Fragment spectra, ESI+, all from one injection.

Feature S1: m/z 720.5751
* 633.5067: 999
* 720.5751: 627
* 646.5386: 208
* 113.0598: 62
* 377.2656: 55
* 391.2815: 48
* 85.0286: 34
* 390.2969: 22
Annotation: Tentative composition C41H79NNaO7+. Eluted at 550 s.

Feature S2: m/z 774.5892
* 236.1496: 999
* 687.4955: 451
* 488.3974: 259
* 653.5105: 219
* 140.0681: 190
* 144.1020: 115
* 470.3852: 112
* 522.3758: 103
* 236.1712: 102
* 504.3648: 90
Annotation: No confident match or formula. Eluted at 551 s.

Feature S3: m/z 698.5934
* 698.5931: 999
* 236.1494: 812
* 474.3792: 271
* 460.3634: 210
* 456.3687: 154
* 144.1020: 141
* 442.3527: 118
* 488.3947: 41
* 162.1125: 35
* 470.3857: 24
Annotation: Lipid: DGTS 31:0 (C41H79NO7, [M+H]+). Eluted at 554 s.

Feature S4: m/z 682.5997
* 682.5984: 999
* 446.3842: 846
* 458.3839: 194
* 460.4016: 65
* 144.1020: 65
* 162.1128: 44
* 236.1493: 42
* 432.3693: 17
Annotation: Precursor ion composition C41H80NO6+; no structure assigned. Eluted at 554 s.

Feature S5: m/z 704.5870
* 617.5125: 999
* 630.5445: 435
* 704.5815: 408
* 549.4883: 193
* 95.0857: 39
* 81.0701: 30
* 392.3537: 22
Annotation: Not annotated. Eluted at 559 s.

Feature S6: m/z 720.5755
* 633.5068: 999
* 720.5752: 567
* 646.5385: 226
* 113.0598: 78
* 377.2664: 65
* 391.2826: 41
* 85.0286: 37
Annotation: Tentative composition C41H79NNaO7+. Eluted at 561 s.

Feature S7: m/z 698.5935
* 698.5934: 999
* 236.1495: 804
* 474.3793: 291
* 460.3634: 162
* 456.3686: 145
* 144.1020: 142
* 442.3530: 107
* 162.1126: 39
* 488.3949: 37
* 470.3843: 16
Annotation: Fragments are those of a DGTS or DGTA betaine lipid. Mass fits DGTS 31:0, C41H79NO7, as [M+H]+. Eluted at 565 s.

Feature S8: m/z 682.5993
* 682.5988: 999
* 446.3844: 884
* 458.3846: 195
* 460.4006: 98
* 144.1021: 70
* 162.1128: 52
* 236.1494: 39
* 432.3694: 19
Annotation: Level 4: C41H80NO6+. Eluted at 565 s.

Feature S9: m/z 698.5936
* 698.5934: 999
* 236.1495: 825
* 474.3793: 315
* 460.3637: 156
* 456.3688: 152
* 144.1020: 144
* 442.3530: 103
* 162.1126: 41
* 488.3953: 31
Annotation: Lipid: DGTS 31:0 (C41H79NO7, [M+H]+). Eluted at 571 s.

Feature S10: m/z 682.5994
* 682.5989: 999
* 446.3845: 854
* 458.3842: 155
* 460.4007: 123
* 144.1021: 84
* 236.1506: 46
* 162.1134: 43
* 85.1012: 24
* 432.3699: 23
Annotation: Precursor ion composition C41H80NO6+; no structure assigned. Eluted at 571 s.

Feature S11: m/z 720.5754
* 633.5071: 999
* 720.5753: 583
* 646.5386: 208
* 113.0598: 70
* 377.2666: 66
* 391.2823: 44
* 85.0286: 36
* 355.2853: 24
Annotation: Tentative composition C41H79NNaO7+. Eluted at 572 s.

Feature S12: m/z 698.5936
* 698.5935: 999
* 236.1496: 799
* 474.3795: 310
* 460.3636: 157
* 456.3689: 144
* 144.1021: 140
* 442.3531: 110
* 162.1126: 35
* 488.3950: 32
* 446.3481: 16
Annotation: Fragments are those of a DGTS or DGTA betaine lipid. Mass fits DGTS 31:0, C41H79NO7, as [M+H]+. Eluted at 576 s.

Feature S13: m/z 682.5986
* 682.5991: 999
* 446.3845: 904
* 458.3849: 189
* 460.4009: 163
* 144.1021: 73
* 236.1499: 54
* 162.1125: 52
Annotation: Formula only (level 4): ion C41H80NO6+; adduct uncertain. Eluted at 577 s.

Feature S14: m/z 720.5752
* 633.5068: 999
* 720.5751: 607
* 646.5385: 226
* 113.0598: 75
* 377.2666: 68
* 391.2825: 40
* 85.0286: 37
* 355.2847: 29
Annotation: Tentative composition C41H79NNaO7+. Eluted at 578 s.

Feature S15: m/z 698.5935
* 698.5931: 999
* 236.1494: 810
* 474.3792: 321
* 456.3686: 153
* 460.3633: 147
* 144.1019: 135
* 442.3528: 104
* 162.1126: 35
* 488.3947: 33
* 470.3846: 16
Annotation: Fragments are those of a DGTS or DGTA betaine lipid. Mass fits DGTS 31:0, C41H79NO7, as [M+H]+. Only the total of carbons and double bonds is known. Eluted at 582 s.

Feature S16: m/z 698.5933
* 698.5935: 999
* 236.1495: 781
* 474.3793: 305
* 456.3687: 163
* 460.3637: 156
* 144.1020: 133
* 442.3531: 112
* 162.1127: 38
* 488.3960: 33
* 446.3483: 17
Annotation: [M+H]+ of DGTS 31:0, C41H79NO7 (rule-based lipid annotation). Eluted at 588 s.

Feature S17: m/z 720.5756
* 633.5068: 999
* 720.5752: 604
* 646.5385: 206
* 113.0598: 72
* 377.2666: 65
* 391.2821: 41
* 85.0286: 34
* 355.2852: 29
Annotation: Tentative composition C41H79NNaO7+. Eluted at 589 s.

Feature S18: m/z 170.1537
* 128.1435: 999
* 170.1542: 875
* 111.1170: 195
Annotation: C10H20NO+; most likely C10H19NO as [M+H]+. No structure assigned. Estimated probability 0.92. Eluted at 592 s.

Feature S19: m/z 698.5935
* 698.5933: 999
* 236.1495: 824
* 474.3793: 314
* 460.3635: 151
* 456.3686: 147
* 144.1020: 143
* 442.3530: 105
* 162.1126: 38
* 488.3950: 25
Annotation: Level 3: DGTS 31:0 | C41H79NO7 | [M+H]+. Eluted at 593 s.

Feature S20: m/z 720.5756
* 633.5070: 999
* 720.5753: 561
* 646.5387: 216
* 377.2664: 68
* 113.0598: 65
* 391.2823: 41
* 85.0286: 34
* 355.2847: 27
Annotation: Tentative composition C41H79NNaO7+. Eluted at 594 s.

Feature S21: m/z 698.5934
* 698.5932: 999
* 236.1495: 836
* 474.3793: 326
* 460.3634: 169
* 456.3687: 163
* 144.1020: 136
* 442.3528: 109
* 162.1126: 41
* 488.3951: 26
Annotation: Fragments are those of a DGTS or DGTA betaine lipid. Mass fits DGTS 31:0, C41H79NO7, as [M+H]+. Eluted at 599 s.

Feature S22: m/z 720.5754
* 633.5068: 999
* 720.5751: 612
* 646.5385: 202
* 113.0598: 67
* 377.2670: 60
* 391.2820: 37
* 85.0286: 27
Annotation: Tentative composition C41H79NNaO7+. Eluted at 599 s.

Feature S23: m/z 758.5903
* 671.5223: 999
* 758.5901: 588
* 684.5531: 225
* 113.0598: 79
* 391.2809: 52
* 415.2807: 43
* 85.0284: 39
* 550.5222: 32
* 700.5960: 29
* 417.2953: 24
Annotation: Unknown. Eluted at 600 s.

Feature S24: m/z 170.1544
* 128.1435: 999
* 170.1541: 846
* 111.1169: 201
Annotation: C10H20NO+; most likely C10H19NO as [M+H]+. No structure assigned. Estimated probability 0.92. Eluted at 601 s.

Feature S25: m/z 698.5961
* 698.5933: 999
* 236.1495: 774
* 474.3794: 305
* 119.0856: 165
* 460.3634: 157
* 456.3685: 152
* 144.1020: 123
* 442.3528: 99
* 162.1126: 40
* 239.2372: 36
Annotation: Level 3: DGTS 31:0 | C41H79NO7 | [M+H]+. Eluted at 601 s.

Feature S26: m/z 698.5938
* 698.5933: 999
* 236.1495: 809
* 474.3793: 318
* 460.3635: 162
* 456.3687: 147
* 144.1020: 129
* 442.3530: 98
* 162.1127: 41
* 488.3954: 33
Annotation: DGTS 31:0, C41H79NO7, [M+H]+; DGTS or DGTA betaine lipid by its class-specific fragments. Eluted at 603 s.

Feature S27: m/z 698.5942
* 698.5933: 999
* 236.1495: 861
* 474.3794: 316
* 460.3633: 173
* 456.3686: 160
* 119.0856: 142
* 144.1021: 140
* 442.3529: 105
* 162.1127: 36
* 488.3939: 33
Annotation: Lipid: DGTS 31:0 (C41H79NO7, [M+H]+). Eluted at 608 s.

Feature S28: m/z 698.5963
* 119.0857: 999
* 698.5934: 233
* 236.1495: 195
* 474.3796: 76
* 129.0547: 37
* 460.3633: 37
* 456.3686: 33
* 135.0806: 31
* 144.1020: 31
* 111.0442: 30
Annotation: Level 3: DGTS 31:0 | C41H79NO7 | [M+H]+. Eluted at 609 s.

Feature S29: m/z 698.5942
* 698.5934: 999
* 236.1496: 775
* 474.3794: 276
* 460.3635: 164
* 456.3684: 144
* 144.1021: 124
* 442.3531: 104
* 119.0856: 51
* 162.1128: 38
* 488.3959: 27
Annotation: Lipid: DGTS 31:0 (C41H79NO7, [M+H]+). Eluted at 614 s.

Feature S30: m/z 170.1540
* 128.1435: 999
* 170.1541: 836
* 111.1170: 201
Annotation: C10H20NO+; most likely C10H19NO as [M+H]+. No structure assigned. Estimated probability 0.92. Eluted at 616 s.

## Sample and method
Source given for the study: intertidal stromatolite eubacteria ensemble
Acquired on: Q Exactive
Preparation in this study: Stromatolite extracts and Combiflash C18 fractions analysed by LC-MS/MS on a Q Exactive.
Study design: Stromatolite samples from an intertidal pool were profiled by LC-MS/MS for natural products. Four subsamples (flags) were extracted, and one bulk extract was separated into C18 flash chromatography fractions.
Setting: intertidal pool
Study: South African Stromatolites 03/18 Scoenmakerskop
MassIVE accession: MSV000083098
